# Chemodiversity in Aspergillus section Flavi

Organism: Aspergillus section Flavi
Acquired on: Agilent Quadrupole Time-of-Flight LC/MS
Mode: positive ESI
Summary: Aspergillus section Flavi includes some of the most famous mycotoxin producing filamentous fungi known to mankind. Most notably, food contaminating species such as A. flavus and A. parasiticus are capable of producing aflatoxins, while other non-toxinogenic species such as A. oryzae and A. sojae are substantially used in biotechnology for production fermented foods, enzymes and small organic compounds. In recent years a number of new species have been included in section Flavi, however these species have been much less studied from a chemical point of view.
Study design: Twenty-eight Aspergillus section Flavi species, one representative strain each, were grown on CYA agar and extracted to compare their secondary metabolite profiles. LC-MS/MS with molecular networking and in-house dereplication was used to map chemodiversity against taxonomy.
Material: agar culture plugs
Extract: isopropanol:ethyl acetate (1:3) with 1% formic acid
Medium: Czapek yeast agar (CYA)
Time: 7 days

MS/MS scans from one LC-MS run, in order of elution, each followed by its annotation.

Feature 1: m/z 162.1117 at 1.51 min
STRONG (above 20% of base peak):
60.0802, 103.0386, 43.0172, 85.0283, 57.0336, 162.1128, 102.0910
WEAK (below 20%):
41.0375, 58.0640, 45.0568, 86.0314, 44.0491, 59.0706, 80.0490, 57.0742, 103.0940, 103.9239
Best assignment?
The ion is C7H16NO3+. Class: Organonitrogen compounds.
Annotated peaks: 41.0375 C3H5+ loss of C4H11NO3 | 43.0172 C2H3O+ loss of C5H13NO2 | 57.0336 C3H5O+ loss of C4H11NO2 | 58.0640 C3H8N+ loss of C4H8O3 | 60.0802 C3H10N+ loss of C4H6O3 | 85.0283 C4H5O2+ loss of C3H11NO | 102.0910 C5H12NO+ loss of C2H4O2 | 103.0386 C4H7O3+ loss of C3H9N | 162.1128 C7H16NO3+ precursor

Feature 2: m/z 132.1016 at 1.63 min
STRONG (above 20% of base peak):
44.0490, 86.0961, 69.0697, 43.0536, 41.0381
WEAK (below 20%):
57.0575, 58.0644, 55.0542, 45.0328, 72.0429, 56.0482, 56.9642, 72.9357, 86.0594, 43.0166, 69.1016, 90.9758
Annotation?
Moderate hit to Leucine, CC(C)CC(N)C(=O)O; C6H13NO2 as [M+H]+. The formula is firmer than the structure. Alternative with the same formula: Isoleucine (CCC(C)C(N)C(=O)O).
Annotated peaks: 41.0381 C3H5+ loss of C3H9NO2 | 43.0536 C3H7+ loss of C3H7NO2 | 44.0490 C2H6N+ loss of C4H8O2 | 69.0697 C5H9+ loss of CH5NO2 | 86.0961 C5H12N+ loss of CH2O2

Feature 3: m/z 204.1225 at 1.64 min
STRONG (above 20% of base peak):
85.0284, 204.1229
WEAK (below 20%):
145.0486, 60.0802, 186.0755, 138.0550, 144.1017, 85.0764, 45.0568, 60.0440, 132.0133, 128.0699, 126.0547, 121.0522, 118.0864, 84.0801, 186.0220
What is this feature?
The ion is C9H18NO4+. Class: Carboxylic acids and derivatives.
Annotated peaks: 60.0802 C3H10N+ loss of C6H8O4 | 85.0284 C4H5O2+ loss of C5H13NO2 | 145.0486 C6H9O4+ loss of C3H9N | 204.1229 C9H18NO4+ precursor

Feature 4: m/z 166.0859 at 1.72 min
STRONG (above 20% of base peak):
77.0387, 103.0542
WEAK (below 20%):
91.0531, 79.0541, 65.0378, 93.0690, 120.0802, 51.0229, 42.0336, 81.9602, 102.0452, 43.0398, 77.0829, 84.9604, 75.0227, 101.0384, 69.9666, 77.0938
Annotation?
The ion is C9H12NO2+.
Annotated peaks: 42.0336 C2H4N+ loss of C7H8O2 | 51.0229 C4H3+ loss of C5H9NO2 | 65.0378 C5H5+ loss of C4H7NO2 | 77.0387 C6H5+ loss of C3H7NO2 | 79.0541 C6H7+ loss of C3H5NO2 | 91.0531 C7H7+ loss of C2H5NO2 | 93.0690 C7H9+ loss of C2H3NO2 | 103.0542 C8H7+ loss of CH5NO2 | 120.0802 C8H10N+ loss of CH2O2

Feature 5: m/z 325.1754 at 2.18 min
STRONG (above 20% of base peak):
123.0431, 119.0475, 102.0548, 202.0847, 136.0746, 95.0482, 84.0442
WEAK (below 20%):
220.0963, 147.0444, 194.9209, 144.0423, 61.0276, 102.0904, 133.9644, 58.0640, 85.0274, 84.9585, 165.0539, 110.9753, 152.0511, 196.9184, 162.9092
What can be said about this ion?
The ion is C16H25N2O5+.
Candidates for C16H25N2O5 [M]+, with the chance of each: C[N+](C)(C)CC(O)CC(=O)NC(Cc1ccc(O)cc1)C(=O)O (in silico) (0.22) | not listed (0.78)
Annotated peaks: 58.0640 C3H8N+ | 61.0276 C2H5O2+ | 84.0442 C4H6NO+ | 85.0274 C4H5O2+ | 95.0482 C6H7O+ | 102.0548 C4H8NO2+ | 102.0904 C5H12NO+ | 123.0431 C7H7O2+ | 136.0746 C8H10NO+ loss of C8H15NO4 | 147.0444 C9H7O2+ loss of C7H18N2O3 | 165.0539 C9H9O3+ loss of C7H16N2O2 | 220.0963 C12H14NO3+ loss of C4H11NO2

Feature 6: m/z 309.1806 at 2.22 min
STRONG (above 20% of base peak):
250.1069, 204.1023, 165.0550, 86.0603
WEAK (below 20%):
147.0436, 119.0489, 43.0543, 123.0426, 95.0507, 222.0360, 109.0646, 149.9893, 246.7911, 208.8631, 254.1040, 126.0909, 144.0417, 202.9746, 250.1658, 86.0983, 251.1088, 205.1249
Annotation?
Ion C16H25N2O4+, likely [M]+ of C16H25N2O4; structure open. Class: Carboxylic acids and derivatives.
Candidates for C16H25N2O4 [M]+, with the chance of each: C[N+](C)(C)CCCC(=O)NC(Cc1ccc(O)cc1)C(=O)O (in silico) (0.23) | not listed (0.77)
Annotated peaks: 43.0543 C3H7+ | 86.0603 C4H8NO+ | 119.0489 C8H7O+ loss of C8H18N2O3 | 123.0426 C7H7O2+ loss of C9H18N2O2 | 147.0436 C9H7O2+ loss of C7H18N2O2 | 165.0550 C9H9O3+ loss of C7H16N2O | 204.1023 C12H14NO2+ loss of C4H11NO2 | 250.1069 C13H16NO4+ loss of C3H9N

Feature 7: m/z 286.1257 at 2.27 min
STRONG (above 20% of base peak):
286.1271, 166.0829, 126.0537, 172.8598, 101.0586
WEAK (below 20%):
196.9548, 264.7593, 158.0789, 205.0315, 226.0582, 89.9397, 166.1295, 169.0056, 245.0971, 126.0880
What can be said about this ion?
Ion C11H21NNaO6+, likely [M+Na]+ of C11H21NO6; structure open. Class: Organooxygen compounds. This ion alone may not settle the call.
Annotated peaks: 101.0586 C5H9O2+ loss of C6H12NNaO4 | 126.0537 C6H8NO2+ loss of C5H13NaO4 | 126.0880 C5H13NNaO+ loss of C6H8O5 | 158.0789 C5H13NNaO3+ loss of C6H8O3 | 166.0829 C7H13NNaO2+ loss of C4H8O4 | 245.0971 C9H18NaO6+ loss of C2H3N | 286.1271 C11H21NNaO6+ precursor

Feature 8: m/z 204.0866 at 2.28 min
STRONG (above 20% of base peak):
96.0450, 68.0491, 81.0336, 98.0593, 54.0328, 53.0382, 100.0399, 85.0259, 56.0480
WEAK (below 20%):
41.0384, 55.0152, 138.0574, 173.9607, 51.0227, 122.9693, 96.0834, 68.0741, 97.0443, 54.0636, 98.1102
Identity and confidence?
The ion is C8H14NO5+.
Candidates, with the chance of each: N-acetylglucosamine, CC(=O)NC1C(O)OC(CO)C(O)C1O as [M+H-H2O]+ (0.07) | CC(=O)NC1C2COC(O2)C(O)C1O as [M+H]+ (0.05) | CC(=O)NC1C2OCC(O2)C(O)C1O as [M+H]+ (0.05) | CC1=NC2C(O1)OC(CO)C(O)C2O as [M+H]+ (0.05) | CC(=O)NC1C(O)OC2C(O)COC12 as [M+H]+ (in silico) (0.05) | not listed (0.73)
Annotated peaks: 41.0384 C3H5+ loss of C5H9NO5 | 51.0227 C4H3+ loss of C4H11NO5 | 53.0382 C4H5+ loss of C4H9NO5 | 54.0328 C3H4N+ loss of C5H10O5 | 56.0480 C3H6N+ loss of C5H8O5 | 68.0491 C4H6N+ loss of C4H8O5 | 81.0336 C5H5O+ loss of C3H9NO4 | 96.0450 C5H6NO+ loss of C3H8O4 | 98.0593 C5H8NO+ loss of C3H6O4 | 100.0399 C4H6NO2+ loss of C4H8O3

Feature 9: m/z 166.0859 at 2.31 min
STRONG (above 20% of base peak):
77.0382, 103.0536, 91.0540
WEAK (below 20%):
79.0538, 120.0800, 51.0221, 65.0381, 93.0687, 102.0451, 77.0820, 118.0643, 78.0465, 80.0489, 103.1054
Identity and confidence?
The ion is C9H12NO2+.
Annotated peaks: 51.0221 C4H3+ loss of C5H9NO2 | 65.0381 C5H5+ loss of C4H7NO2 | 77.0382 C6H5+ loss of C3H7NO2 | 79.0538 C6H7+ loss of C3H5NO2 | 91.0540 C7H7+ loss of C2H5NO2 | 103.0536 C8H7+ loss of CH5NO2 | 120.0800 C8H10N+ loss of CH2O2

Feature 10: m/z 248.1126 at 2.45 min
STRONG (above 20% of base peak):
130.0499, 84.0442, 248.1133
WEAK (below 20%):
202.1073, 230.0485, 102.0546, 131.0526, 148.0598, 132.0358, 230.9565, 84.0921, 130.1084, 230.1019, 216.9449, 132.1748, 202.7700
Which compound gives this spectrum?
Ion C10H18NO6+, likely [M+H]+ of C10H17NO6; structure open. Class: Carboxylic acids and derivatives.
Candidates for C10H17NO6 [M+H]+, with the chance of each: 2-[(2-methylpropan-2-yl)oxycarbonylamino]pentanedioic acid, CC(C)(C)OC(=O)NC(CCC(=O)O)C(=O)O (0.13) | 2-(butoxycarbonylamino)pentanedioic acid, CCCCOC(=O)NC(CCC(=O)O)C(=O)O (0.07) | not listed (0.80)
Annotated peaks: 84.0442 C4H6NO+ loss of C6H12O5 | 102.0546 C4H8NO2+ loss of C6H10O4 | 130.0499 C5H8NO3+ loss of C5H10O3 | 202.1073 C9H16NO4+ loss of CH2O2 | 248.1133 C10H18NO6+ precursor

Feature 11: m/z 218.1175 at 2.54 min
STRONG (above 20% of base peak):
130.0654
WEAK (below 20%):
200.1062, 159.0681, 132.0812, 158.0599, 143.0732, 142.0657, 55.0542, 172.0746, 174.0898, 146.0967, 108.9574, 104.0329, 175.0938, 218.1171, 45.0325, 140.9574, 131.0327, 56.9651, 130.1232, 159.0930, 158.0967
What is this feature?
Ion C13H16NO2+, likely [M+H]+ of C13H15NO2; structure open.
Annotated peaks: 55.0542 C4H7+ loss of C9H9NO2 | 130.0654 C9H8N+ loss of C4H8O2 | 132.0812 C9H10N+ loss of C4H6O2 | 142.0657 C10H8N+ loss of C3H8O2 | 146.0967 C10H12N+ loss of C3H4O2 | 158.0599 C10H8NO+ loss of C3H8O | 172.0746 C11H10NO+ loss of C2H6O | 174.0898 C11H12NO+ loss of C2H4O | 200.1062 C13H14NO+ loss of H2O | 218.1171 C13H16NO2+ precursor

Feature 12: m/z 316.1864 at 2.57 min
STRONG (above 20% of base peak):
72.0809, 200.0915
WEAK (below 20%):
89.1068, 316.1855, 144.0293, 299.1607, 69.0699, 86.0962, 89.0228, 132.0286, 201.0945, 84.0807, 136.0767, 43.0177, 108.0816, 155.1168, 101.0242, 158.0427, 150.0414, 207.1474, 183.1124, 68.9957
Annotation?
Ion C14H26N3O5+, likely [M+H]+ of C14H25N3O5; structure open. Class: Carboxylic acids and derivatives.
Candidates for C14H25N3O5 [M+H]+, with the chance of each: CC(C)CC(NC(=O)C1OC1C(=O)O)C(=O)NCCCCN (0.37) | CCC(C)C(NC(=O)C1OC1C(=O)O)C(=O)NCCCCN (0.11) | not listed (0.52)
Annotated peaks: 69.0699 C5H9+ | 72.0809 C4H10N+ | 86.0962 C5H12N+ | 89.0228 C3H5O3+ | 89.1068 C4H13N2+ | 132.0286 C4H6NO4+ loss of C10H20N2O | 144.0293 C5H6NO4+ loss of C9H20N2O | 200.0915 C9H14NO4+ loss of C5H12N2O | 299.1607 C14H23N2O5+ loss of NH3 | 316.1855 C14H26N3O5+ precursor

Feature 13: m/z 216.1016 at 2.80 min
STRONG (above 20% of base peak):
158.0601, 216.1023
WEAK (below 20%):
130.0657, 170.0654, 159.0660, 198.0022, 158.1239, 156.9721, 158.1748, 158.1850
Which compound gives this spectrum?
Ion C13H14NO2+, likely [M+H]+ of C13H13NO2; structure open.
Annotated peaks: 130.0657 C9H8N+ loss of C4H6O2 | 158.0601 C10H8NO+ loss of C3H6O | 216.1023 C13H14NO2+ precursor

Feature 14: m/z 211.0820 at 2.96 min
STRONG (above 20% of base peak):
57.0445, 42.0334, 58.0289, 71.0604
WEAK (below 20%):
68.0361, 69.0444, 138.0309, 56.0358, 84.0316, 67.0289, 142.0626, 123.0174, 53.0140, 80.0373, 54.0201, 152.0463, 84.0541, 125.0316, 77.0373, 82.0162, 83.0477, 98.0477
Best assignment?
Ion C8H11N4O3+, likely [M+H]+ of C8H10N4O3; structure open.
Candidates for C8H10N4O3 [M+H]+, with the chance of each: 1,3,7-trimethyluric acid, Cn1c(=O)c2c(nc(O)n2C)n(C)c1=O (0.27) | 8-methoxy-1,3-dimethyl-7H-purine-2,6-dione, COc1nc2c([nH]1)c(=O)n(C)c(=O)n2C (0.08) | 1,3,9-trimethyluric acid, Cn1c(=O)c2[nH]c(=O)n(C)c2n(C)c1=O (0.07) | 2-methoxy-1,7-dimethyl-9H-purine-6,8-dione, COc1nc2nc(O)n(C)c2c(=O)n1C (in silico) (0.03) | not listed (0.55)
Annotated peaks: 42.0334 C2H4N+ loss of C6H7N3O3 | 53.0140 C2HN2+ loss of C6H10N2O3 | 57.0445 C2H5N2+ loss of C6H6N2O3 | 58.0289 C2H4NO+ loss of C6H7N3O2 | 67.0289 C3H3N2+ loss of C5H8N2O3 | 69.0444 C3H5N2+ loss of C5H6N2O3 | 71.0604 C3H7N2+ loss of C5H4N2O3 | 77.0373 C6H5+ loss of C2H6N4O3 | 84.0541 C3H6N3+ loss of C5H5NO3 | 123.0174 C5H3N2O2+ loss of C3H8N2O

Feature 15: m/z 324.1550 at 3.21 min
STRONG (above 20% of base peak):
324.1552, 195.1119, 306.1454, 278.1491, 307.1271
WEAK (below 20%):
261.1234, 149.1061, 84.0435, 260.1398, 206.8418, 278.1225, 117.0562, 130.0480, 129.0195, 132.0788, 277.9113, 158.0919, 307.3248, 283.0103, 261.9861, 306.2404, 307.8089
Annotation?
Ion C15H22N3O5+, likely [M+H]+ of C15H21N3O5; structure open. Class: Carboxylic acids and derivatives.
Annotated peaks: 84.0435 C4H6NO+ | 149.1061 C9H13N2+ loss of C6H9NO5 | 195.1119 C10H15N2O2+ loss of C5H7NO3 | 260.1398 C14H18N3O2+ loss of CH2O2 + H2O | 261.1234 C14H17N2O3+ loss of CH5NO2 | 278.1491 C14H20N3O3+ loss of CH2O2 | 306.1454 C15H20N3O4+ loss of H2O | 307.1271 C15H19N2O5+ loss of NH3 | 324.1552 C15H22N3O5+ precursor

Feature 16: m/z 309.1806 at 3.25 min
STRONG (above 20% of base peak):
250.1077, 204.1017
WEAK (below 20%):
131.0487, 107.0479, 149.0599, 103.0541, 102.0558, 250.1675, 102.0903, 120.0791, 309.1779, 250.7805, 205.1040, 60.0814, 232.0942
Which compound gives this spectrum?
Ion C16H25N2O4+, likely [M]+ of C16H25N2O4; structure open.
Candidates for C16H25N2O4 [M]+, with the chance of each: C[N+](C)(C)CC(O)CC(=O)NC(Cc1ccccc1)C(=O)O (in silico) (0.21) | not listed (0.79)
Annotated peaks: 103.0541 C8H7+ | 107.0479 C7H7O+ | 131.0487 C9H7O+ loss of C7H18N2O3 | 149.0599 C9H9O2+ loss of C7H16N2O2 | 204.1017 C12H14NO2+ loss of C4H11NO2 | 250.1077 C13H16NO4+ loss of C3H9N | 309.1779 C16H25N2O4+ precursor

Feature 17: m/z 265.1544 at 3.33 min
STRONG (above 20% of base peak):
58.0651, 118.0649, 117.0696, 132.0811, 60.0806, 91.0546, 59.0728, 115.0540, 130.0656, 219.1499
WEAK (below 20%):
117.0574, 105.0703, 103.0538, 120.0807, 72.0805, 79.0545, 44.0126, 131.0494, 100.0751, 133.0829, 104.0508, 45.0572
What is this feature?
The ion is C14H21N2O3+.
Annotated peaks: 44.0126 CH2NO+ | 58.0651 C3H8N+ | 60.0806 C3H10N+ | 72.0805 C4H10N+ loss of C10H11NO3 | 79.0545 C6H7+ loss of C8H14N2O3 | 91.0546 C7H7+ loss of C7H14N2O3 | 100.0751 C5H10NO+ loss of C9H11NO2 | 103.0538 C8H7+ loss of C6H14N2O3 | 105.0703 C8H9+ loss of C6H12N2O3 | 115.0540 C9H7+ loss of C5H14N2O3 | 117.0696 C9H9+ loss of C5H12N2O3 | 118.0649 C8H8N+ loss of C6H13NO3 | 120.0807 C8H10N+ loss of C6H11NO3 | 130.0656 C9H8N+ loss of C5H13NO3 | 131.0494 C9H7O+ loss of C5H14N2O2 | 132.0811 C9H10N+ loss of C5H11NO3 | 219.1499 C13H19N2O+ loss of CH2O2

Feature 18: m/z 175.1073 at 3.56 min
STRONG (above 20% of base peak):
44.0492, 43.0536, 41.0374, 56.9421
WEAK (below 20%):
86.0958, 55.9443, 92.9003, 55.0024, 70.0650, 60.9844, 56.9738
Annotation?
Ion C7H15N2O3+, likely [M+H]+ of C7H14N2O3; structure open. Class: Carboxylic acids and derivatives.
Candidates for C7H14N2O3 [M+H]+, with the chance of each: CC(C)CC(NC(N)=O)C(=O)O (0.12) | carbamoyl (2S)-2-amino-4-methylpentanoate, CC(C)CC(N)C(=O)OC(N)=O (0.06) | not listed (0.82)
Annotated peaks: 41.0374 C3H5+ loss of C4H10N2O3 | 43.0536 C3H7+ loss of C4H8N2O3 | 44.0492 C2H6N+ loss of C5H9NO3 | 86.0958 C5H12N+ loss of C2H3NO3

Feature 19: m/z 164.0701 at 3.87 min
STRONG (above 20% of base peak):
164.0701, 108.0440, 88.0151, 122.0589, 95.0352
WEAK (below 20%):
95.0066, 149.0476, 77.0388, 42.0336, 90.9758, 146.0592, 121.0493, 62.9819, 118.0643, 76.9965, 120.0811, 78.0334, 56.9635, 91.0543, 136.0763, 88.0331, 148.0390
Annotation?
Ion C9H10NO2+, likely [M+H]+ of C9H9NO2; structure open.
Annotated peaks: 42.0336 C2H4N+ loss of C7H6O2 | 77.0388 C6H5+ loss of C3H5NO2 | 78.0334 C5H4N+ loss of C4H6O2 | 91.0543 C7H7+ loss of C2H3NO2 | 108.0440 C6H6NO+ loss of C3H4O | 118.0643 C8H8N+ loss of CH2O2 | 120.0811 C8H10N+ loss of CO2 | 122.0589 C7H8NO+ loss of C2H2O | 136.0763 C8H10NO+ loss of CO | 146.0592 C9H8NO+ loss of H2O | 148.0390 C8H6NO2+ loss of CH4 | 164.0701 C9H10NO2+ precursor

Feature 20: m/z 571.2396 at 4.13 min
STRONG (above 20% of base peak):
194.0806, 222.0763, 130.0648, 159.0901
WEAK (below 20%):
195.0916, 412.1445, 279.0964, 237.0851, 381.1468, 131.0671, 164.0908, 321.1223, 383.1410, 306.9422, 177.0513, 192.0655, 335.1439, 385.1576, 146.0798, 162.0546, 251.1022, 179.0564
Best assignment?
Ion C28H35N4O9+, likely [M+H]+ of C28H34N4O9; structure open.
Candidates for C28H34N4O9 [M+H]+, with the chance of each: TMC-2A, COc1c(O)cc2c(c1O)CN(C(=O)C(N)Cc1c[nH]c3ccccc13)C(C(=O)NC(CC(CO)CO)C(=O)O)C2 (0.50) | COc1cc2c(c(O)c1O)CC(C(=O)NC(CC(CO)CO)C(=O)O)N(C(=O)C(N)Cc1c[nH]c3ccccc13)C2 (in silico) (0.04) | not listed (0.46)
Annotated peaks: 130.0648 C9H8N+ | 159.0901 C10H11N2+ | 164.0908 C6H14NO4+ | 177.0513 C5H9N2O5+ | 194.0806 C10H12NO3+ | 195.0916 C13H11N2+ | 222.0763 C11H12NO4+ | 237.0851 C11H13N2O4+ | 279.0964 C13H15N2O5+ | 321.1223 C19H17N2O3+ | 381.1468 C26H21O3+ loss of C2H14N4O6 | 383.1410 C17H23N2O8+ loss of C11H12N2O

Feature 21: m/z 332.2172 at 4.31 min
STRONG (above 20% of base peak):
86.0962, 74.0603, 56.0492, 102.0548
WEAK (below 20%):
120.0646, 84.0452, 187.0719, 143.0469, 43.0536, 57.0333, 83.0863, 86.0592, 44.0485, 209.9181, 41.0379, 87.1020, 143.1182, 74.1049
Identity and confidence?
Ion C15H30N3O5+, likely [M+H]+ of C15H29N3O5; structure open. Class: Carboxylic acids and derivatives.
Annotated peaks: 56.0492 C3H6N+ | 74.0603 C3H8NO+ | 86.0962 C5H12N+ | 102.0548 C4H8NO2+ | 120.0646 C4H10NO3+

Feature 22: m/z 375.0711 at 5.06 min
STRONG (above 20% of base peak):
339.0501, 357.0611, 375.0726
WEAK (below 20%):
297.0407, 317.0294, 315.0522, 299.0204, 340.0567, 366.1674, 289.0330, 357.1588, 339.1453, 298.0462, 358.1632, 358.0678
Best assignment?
Ion C18H15O9+, likely [M+H]+ of C18H14O9; structure open.
Annotated peaks: 297.0407 C16H9O6+ loss of C2H6O3 | 317.0294 C15H9O8+ loss of C3H6O | 339.0501 C18H11O7+ loss of 2 H2O | 357.0611 C18H13O8+ loss of H2O | 375.0726 C18H15O9+ precursor

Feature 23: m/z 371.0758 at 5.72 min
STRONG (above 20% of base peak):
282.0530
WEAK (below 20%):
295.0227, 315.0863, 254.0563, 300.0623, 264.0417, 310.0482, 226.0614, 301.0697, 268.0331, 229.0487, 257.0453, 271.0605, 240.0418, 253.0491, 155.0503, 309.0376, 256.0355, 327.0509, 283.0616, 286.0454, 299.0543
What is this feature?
Ion C19H15O8+, likely [M+H]+ of C19H14O8; structure open.
Annotated peaks: 229.0487 C13H9O4+ loss of C6H6O4 | 253.0491 C15H9O4+ loss of C4H6O4 | 257.0453 C14H9O5+ loss of C5H6O3 | 271.0605 C15H11O5+ loss of C4H4O3 | 283.0616 C16H11O5+ loss of C3H4O3 | 299.0543 C16H11O6+ loss of C3H4O2 | 301.0697 C16H13O6+ loss of C3H2O2 | 309.0376 C17H9O6+ loss of C2H6O2 | 315.0863 C17H15O6+ loss of C2O2 | 327.0509 C17H11O7+ loss of C2H4O

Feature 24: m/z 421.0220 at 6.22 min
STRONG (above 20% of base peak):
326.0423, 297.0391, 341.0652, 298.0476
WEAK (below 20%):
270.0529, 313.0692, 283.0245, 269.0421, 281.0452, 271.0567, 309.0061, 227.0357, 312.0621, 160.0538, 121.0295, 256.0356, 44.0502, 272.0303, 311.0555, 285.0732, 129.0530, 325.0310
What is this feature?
Ion C18H13O10S+, likely [M+H]+ of C18H12O10S; structure open. Class: Benzopyrans.
Candidates for C18H12O10S [M+H]+, with the chance of each: COc1cc2c(c3oc4c(O)ccc(OS(=O)(=O)O)c4c(=O)c13)C1C=COC1O2 (in silico) (0.10) | COc1ccc(OS(=O)(=O)O)c2c(=O)c3c(O)cc4c(c3oc12)C1C=COC1O4 (in silico) (0.03) | not listed (0.87)
Annotated peaks: 269.0421 C15H9O5+ loss of C3H4O5S | 297.0391 C16H9O6+ loss of C2H4O4S | 309.0061 C13H9O7S+ loss of C5H4O3 | 313.0692 C17H13O6+ loss of CO4S | 341.0652 C18H13O7+ loss of SO3

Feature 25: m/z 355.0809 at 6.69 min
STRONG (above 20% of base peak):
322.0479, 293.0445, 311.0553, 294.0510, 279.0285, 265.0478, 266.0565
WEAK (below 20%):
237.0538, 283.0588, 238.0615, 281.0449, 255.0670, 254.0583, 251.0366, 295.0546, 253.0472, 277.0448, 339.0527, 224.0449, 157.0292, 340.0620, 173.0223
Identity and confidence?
Ion C19H15O7+, likely [M+H]+ of C19H14O7; structure open.
Annotated peaks: 237.0538 C15H9O3+ loss of C4H6O4 | 253.0472 C15H9O4+ loss of C4H6O3 | 265.0478 C16H9O4+ loss of C3H6O3 | 281.0449 C16H9O5+ loss of C3H6O2 | 283.0588 C16H11O5+ loss of C3H4O2 | 293.0445 C17H9O5+ loss of C2H6O2 | 311.0553 C17H11O6+ loss of C2H4O
